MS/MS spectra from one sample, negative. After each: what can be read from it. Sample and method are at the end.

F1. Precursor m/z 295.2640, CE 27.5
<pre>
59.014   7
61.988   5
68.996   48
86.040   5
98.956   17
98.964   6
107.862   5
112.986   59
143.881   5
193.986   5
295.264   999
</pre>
Unknown.

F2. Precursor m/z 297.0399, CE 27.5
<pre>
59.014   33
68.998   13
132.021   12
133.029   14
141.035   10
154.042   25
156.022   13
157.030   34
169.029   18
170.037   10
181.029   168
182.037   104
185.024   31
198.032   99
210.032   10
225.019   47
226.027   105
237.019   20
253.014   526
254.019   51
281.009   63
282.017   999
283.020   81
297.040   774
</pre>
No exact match. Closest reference: Wedelolactone, COc1cc(O)c2c(c1)oc(=O)c1c3cc(O)c(O)cc3oc21 ([M-H]- 313.0354), shifted by -15.9949 (-O). Ion C16H9O6-, neutral C16H10O6. Reads as one oxygen fewer (a deoxy form). The link is tentative. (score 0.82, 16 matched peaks).

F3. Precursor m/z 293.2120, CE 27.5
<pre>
55.030   13
59.014   28 C2H3O2-
71.070   16
71.074   14
88.076   11
121.102   379 C9H13-
125.097   13
171.103   698 C9H15O3-
172.106   22
185.118   32 C10H17O3-
231.211   44
275.201   999
276.205   101
293.212   582 precursor
</pre>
C18H30O3, seen as [M-H]-: FA 18:3;O. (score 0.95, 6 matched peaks).

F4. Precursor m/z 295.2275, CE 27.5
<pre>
59.014   12 C2H3O2-
99.082   7 C6H11O-
125.097   8 C8H13O-
141.129   11
171.103   318 C9H15O3-
172.106   17
183.103   11
195.138   11
277.217   434 C18H29O2- loss of H2O
278.220   39
287.851   6
295.228   999 precursor
</pre>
C18H32O3, seen as [M-H]-: FA 18:2;O. Only the carbons, unsaturation and extra oxygens of the chain are known. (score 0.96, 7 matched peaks).

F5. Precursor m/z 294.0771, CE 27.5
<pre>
59.014   76 C2H3O2-
61.988   24
78.959   9
96.960   10
109.030   13
116.051   9
131.037   12
132.021   41
133.029   507 C8H5O2-
134.033   18
147.033   850 C8H5NO2-•
148.036   41
157.029   23
158.034   32
175.027   66
222.068   15
223.076   61
250.088   63 C16H12NO2- loss of CO2
266.082   197 C16H12NO3- loss of CO
267.085   21
294.077   999 precursor
</pre>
Ion formula probably C17H12NO4-. Estimated probability 0.76.

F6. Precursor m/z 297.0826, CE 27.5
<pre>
59.014   991 C2H3O2-
71.014   673 C3H3O2-
72.009   150
72.993   62 C2HO3-
73.029   988 C3H5O2-
74.025   114
78.959   80
83.050   68 C5H7O-
85.029   104 C4H5O2-
87.009   122 C3H3O3-
89.024   861 C3H5O3-
101.024   366 C4H5O3-
105.019   189 C3H5O4-
113.024   261 C5H5O3-
116.072   270
117.019   999 C4H5O4-
117.075   143
118.051   490
119.035   241 C4H7O4-
121.029   76 C7H5O2-
123.045   123 C7H7O2-
135.045   87 C8H7O2-
135.066   110 C5H11O4-
143.035   76 C6H7O4-
153.056   159 C8H9O3-
161.046   215 C6H9O5-
179.056   140 C6H11O6-
180.066   114
</pre>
Ion C10H17O10-, likely [M-H]- of C10H18O10; structure open. Estimated probability 0.91.
Candidates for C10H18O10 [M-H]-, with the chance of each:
O=C(O)CCC(=O)OC(O)C(O)C(O)C(O)C(O)CO (0.32)
something else (0.68)

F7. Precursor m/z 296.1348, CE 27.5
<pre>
59.014   493 C2H3O2-
71.014   398 C3H3O2-
72.993   41 C2HO3-
73.029   150 C3H5O2-
78.959   34
85.029   68 C4H5O2-
87.009   45 C3H3O3-
89.024   535 C3H5O3-
99.009   23
101.024   131 C4H5O3-
103.040   64 C4H7O3-
104.043   26
105.019   45 C3H5O4-
113.024   119 C5H5O3-
115.004   23
116.035   24
116.072   999 C5H10NO2-
117.019   153 C4H5O4-
117.075   23
118.051   24
119.035   95 C4H7O4-
123.045   29
129.020   23
135.066   27
142.998   27
143.035   34
161.046   77 C6H9O5-
179.056   108 C6H11O6-
</pre>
Ion formula probably C11H22NO8-. Estimated probability 0.66.

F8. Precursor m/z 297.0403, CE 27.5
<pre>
59.014   12
65.003   18
157.029   23
167.050   16
183.045   11
195.045   60 C13H7O2-
197.060   11
207.045   39
209.024   10
211.040   17
213.056   32
223.040   143
225.019   52
235.040   46
237.019   55
239.035   10
250.027   21
251.035   434
252.038   27
253.014   16
279.030   999
280.033   87
282.016   12
297.040   633 precursor
</pre>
The ion is C16H9O6-. Estimated probability 1.00.

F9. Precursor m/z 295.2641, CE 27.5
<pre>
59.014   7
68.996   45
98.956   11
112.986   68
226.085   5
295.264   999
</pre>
Unknown.

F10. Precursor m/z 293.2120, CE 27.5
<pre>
57.034   9
97.066   10
123.082   6
125.097   53 C8H13O-
141.128   17 C9H17O-
149.097   14 C10H13O-
167.143   6
185.118   91 C10H17O3-
186.121   5
197.118   22 C11H17O3- loss of C7H12
249.223   10 C17H29O- loss of CO2
293.212   999 precursor
</pre>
Tentative: FA 18:3;O (C18H30O3, [M-H]-). The places of the oxygens and of any double bond are not determined. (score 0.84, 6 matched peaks).

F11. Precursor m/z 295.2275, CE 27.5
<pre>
57.034   9
59.014   12 C2H3O2-
70.025   6
141.128   9
155.144   14
171.103   388 C9H15O3-
172.106   13
183.103   17
195.139   22
210.091   7
219.033   6
251.239   11 C17H31O- loss of CO2
277.217   462
278.220   42
292.954   7
295.228   999 precursor
</pre>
Lipid FA 18:2;O (C18H32O3, [M-H]-), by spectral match. Only the carbons, unsaturation and extra oxygens of the chain are known. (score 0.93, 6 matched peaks).

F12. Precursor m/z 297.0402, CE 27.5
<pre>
65.003   204 C4HO-
67.019   71 C4H3O-
68.998   57 C3HO2-
79.019   29 C5H3O-
83.014   32 C4H3O2-
91.019   29
95.014   32 C5H3O2-
107.014   117
111.009   35 C5H3O3-
117.035   166 C8H5O-
123.009   48
133.029   31 C8H5O2-
135.009   27
151.004   123
167.050   27 C12H7O-
176.983   30
178.998   307
183.045   58 C12H7O2-
185.024   135
197.060   38 C13H9O2- loss of C3O4
211.040   49 C13H7O3- loss of C3H2O3
225.055   28
239.035   37
265.051   62
267.030   32
268.037   29
269.045   92 C15H9O5- loss of CO
297.040   999 precursor
</pre>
The ion is C16H9O6-. Estimated probability 1.00.

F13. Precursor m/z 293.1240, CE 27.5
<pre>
57.034   37
59.014   13
68.998   16
69.035   49 C4H5O-
71.014   53 C3H3O2-
72.993   43 C2HO3-
83.014   26
84.022   17
85.029   154 C4H5O2-
87.009   46 C3H3O3-
87.045   22
97.029   90 C5H5O2-
99.009   45 C4H3O3-
101.061   999 C5H9O2-
102.064   27
111.009   27
113.024   17
115.040   36
115.076   18
129.019   105 C5H5O4-
141.020   37
141.092   18
159.030   22
169.087   36
191.056   99 C7H11O6-
243.087   17
293.124   372 precursor
</pre>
Ion C12H21O8-, likely [M-H]- of C12H22O8; structure open. Estimated probability 0.96.

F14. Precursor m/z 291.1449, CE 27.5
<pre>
57.034   13
59.014   999 C2H3O2-
60.017   11
69.035   14
71.014   65 C3H3O2-
72.993   12
73.029   24
83.014   15
85.030   69 C4H5O2-
87.009   14
96.960   15
97.030   18
99.009   13
101.024   59 C4H5O3-
113.024   22
129.020   19
155.108   19
161.045   23
195.076   20
199.098   16
249.134   98 C11H21O6- loss of C2H2O
</pre>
The ion is C13H23O7-. Likely class: Fatty Acyls. Estimated probability 1.00.

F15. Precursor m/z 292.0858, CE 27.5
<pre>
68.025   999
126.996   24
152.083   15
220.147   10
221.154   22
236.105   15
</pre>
C14H16ClN3O2, seen as [M-H]-; assigned to Triadimefon, CC(C)(C)C(=O)C(Oc1ccc(Cl)cc1)n1cncn1. Likely class: Phenol ethers. Estimated probability 0.97.
Candidates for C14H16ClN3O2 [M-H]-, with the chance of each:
Triadimefon, CC(C)(C)C(=O)C(Oc1ccc(Cl)cc1)n1cncn1 (0.97)
something else (0.03)

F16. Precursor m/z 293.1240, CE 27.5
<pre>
55.019   8
57.035   7
58.006   14
59.014   355 C2H3O2-
69.940   10
69.944   20
71.014   168 C3H3O2-
72.993   13
73.029   15
83.014   16
85.030   35 C4H5O2-
85.066   123 C5H9O-
87.009   8
89.024   196 C3H5O3-
95.014   13
96.960   11
101.024   121 C4H5O3-
113.024   65 C5H5O3-
113.061   51 C6H9O2-
115.076   16
119.035   72 C4H7O4-
127.076   24 C7H11O2-
130.087   14
131.071   556 C6H11O3-
132.075   14
173.082   14
179.056   9
293.124   999 precursor
</pre>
The ion is C12H21O8-. Estimated probability 1.00.

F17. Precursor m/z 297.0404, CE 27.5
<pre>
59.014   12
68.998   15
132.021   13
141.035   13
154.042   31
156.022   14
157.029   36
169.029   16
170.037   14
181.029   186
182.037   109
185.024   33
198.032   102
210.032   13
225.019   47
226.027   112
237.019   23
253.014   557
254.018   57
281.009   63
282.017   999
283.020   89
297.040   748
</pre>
Level 3: related to the [M-H]- ion of Wedelolactone, COc1cc(O)c2c(c1)oc(=O)c1c3cc(O)c(O)cc3oc21, with -O (-15.9949 Da). Likely C16H10O6, observed as [M-H]-. Likely change: one oxygen fewer (a deoxy form). The scaffold is a hypothesis. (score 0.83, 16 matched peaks).

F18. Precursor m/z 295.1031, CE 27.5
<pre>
57.034   60 C3H5O-
59.014   177 C2H3O2-
68.998   19
69.034   38 C4H5O-
71.014   133 C3H3O2-
72.993   43
73.029   482 C3H5O2-
83.014   29 C4H3O2-
85.029   164 C4H5O2-
87.009   33 C3H3O3-
87.045   32 C4H7O2-
89.024   72 C3H5O3-
97.030   73 C5H5O2-
99.009   55
101.025   52 C4H5O3-
103.040   999 C4H7O3-
104.043   18
111.009   26
113.024   37 C5H5O3-
115.040   54 C5H7O3-
119.035   32 C4H7O4-
129.019   140
141.019   30
159.030   22
180.066   23
191.056   178
277.082   16
295.103   532 precursor
</pre>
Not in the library, but it fragments like 2-methylidene-4-[(2R,3R,4S,5S,6R)-3,4,5-trihydroxy-6-(hydroxymethyl)oxan-2-yl]oxybutanoic acid (C=C(CCOC1OC(CO)C(O)C(O)C1O)C(=O)O) offset by +18.0106 = +H2O. Ion formula C11H19O9-. Treat the relationship as a lead only. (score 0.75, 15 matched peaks).

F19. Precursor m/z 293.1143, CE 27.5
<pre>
59.014   313 C2H3O2-
71.014   134 C3H3O2-
85.030   32
89.024   127 C3H5O3-
91.055   36
101.024   84 C4H5O3-
101.072   54 C4H9N2O-
109.041   37
110.061   382 C6H8NO-
112.040   131 C5H6NO2-
113.025   46 C5H5O3-
119.035   35
120.996   48
123.033   168 C6H5NO2-•
124.040   141 C6H6NO2-
127.051   213 C5H7N2O2-
129.104   35
131.071   48 C6H11O3-
136.077   154 C8H10NO-
138.056   999 C7H8NO2-
139.060   33
140.072   53 C7H10NO2-
147.045   100 C9H7O2-
164.072   268 C9H10NO2-
182.046   42 C8H8NO4-
184.061   209 C8H10NO4-
231.114   124 C13H15N2O2- loss of CH2O3
275.104   193 C14H15N2O4- loss of H2O
</pre>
Ion C14H17N2O5-, likely [M-H]- of C14H18N2O5; structure open. Estimated probability 0.93.

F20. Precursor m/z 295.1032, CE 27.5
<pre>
58.006   25
59.014   647 C2H3O2-
71.014   322 C3H3O2-
72.993   36 C2HO3-
73.029   31 C3H5O2-
75.008   18
78.959   15
83.014   21 C4H3O2-
85.029   87 C4H5O2-
87.009   18 C3H3O3-
88.041   15
89.024   333 C3H5O3-
95.014   21 C5H3O2-
96.970   34
97.029   28 C5H5O2-
101.024   208 C4H5O3-
103.040   19 C4H7O3-
107.050   14
113.024   109 C5H5O3-
115.004   31
115.040   128 C5H7O3-
119.035   120 C4H7O4-
131.035   16 C5H7O4-
133.051   48 C5H9O4-
161.045   26 C6H9O5-
179.082   20
180.067   17
295.103   999 precursor
</pre>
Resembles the [M-H]- spectrum of Trehalose (OCC1OC(OC2OC(CO)C(O)C(O)C2O)C(O)C(O)C1O, m/z 341.1089); the precursor differs by -CH2O2. Ion C11H19O9-, neutral C11H20O9. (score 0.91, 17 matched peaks).

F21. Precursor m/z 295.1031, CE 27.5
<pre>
57.034   53 C3H5O-
59.014   619 C2H3O2-
69.035   50 C4H5O-
71.014   389 C3H3O2-
72.993   55
73.029   503 C3H5O2-
78.959   40
85.029   242 C4H5O2-
87.009   88 C3H3O3-
89.024   397 C3H5O3-
97.030   58 C5H5O2-
99.009   63
101.024   161 C4H5O3-
103.040   999 C4H7O3-
113.024   114 C5H5O3-
115.004   67
115.040   89 C5H7O3-
116.072   434
117.020   34
119.035   106 C4H7O4-
129.019   131
133.051   221
161.046   49 C6H9O5-
179.056   49 C6H11O6-
180.067   46
191.056   155
207.070   34
295.104   740 precursor
</pre>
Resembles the [M-H]- spectrum of 2-methylidene-4-[(2R,3R,4S,5S,6R)-3,4,5-trihydroxy-6-(hydroxymethyl)oxan-2-yl]oxybutanoic acid (C=C(CCOC1OC(CO)C(O)C(O)C1O)C(=O)O, m/z 277.0929); the precursor differs by +H2O. Ion formula C11H19O9-. The link is tentative. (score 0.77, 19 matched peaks).

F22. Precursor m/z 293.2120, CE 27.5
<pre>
69.034   9
71.071   26
99.045   8
179.144   11 C12H19O-
195.139   117 C12H19O2- loss of C6H10O
196.144   12
205.122   11
223.134   114 C13H19O3- loss of C5H10
224.138   10
246.302   9
256.132   39
275.201   80
293.212   999 precursor
</pre>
C18H30O3, seen as [M-H]-: FA 18:3;O. The places of the oxygens and of any double bond are not determined. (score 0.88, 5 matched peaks).

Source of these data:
Organism listed for the study: Bassia scoparia
Acquired on: Q Exactive
Study: Reference metabolome of Bassia scoparia, several tissues, redundant spectra removed
